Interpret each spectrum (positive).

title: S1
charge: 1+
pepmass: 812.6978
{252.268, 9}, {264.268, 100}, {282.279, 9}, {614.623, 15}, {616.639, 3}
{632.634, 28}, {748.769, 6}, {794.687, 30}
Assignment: Lipid: HexCer 18:1;O2/24:0 (C48H93NO8, [M+H]+). Double-bond positions are not determined. tR 588 s. Collision energy 35.
Peak formulas, by exact mass: 252.268 C17H34N+; 264.268 C18H34N+; 282.279 C18H36NO+; 614.623 C42H80NO+; 632.634 C42H82NO2+; 794.687 C48H92NO7+

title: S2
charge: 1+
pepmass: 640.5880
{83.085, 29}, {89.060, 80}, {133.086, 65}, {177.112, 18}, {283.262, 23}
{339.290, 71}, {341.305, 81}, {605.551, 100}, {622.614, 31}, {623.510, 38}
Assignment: Ion formula probably C39H78NO5+. tR 590 s. Collision energy 35.
Peak formulas, by exact mass: 83.085 C6H11+; 283.262 C18H35O2+; 339.290 C21H39O3+; 341.305 C21H41O3+; 605.551 C39H73O4+

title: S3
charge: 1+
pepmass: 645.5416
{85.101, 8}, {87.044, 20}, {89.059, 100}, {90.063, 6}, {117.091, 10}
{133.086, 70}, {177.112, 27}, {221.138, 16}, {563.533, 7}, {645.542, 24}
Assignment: Ion formula probably C39H74NaO5+. tR 589 s. Collision energy 35.
Peak formulas, by exact mass: 85.101 C6H13+; 87.044 C4H7O2+; 117.091 C6H13O2+; 645.542 precursor

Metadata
Organism: Homo sapiens
Mass spectrometer: Obitrap ID-X Tribrid
Run details: clinical group: deceased body donor; decomposition stage: Skeletonised; method: reversed-phase C18, positive ESI, lipidomics; material: tibial bone; time: 834 days post-mortem
Data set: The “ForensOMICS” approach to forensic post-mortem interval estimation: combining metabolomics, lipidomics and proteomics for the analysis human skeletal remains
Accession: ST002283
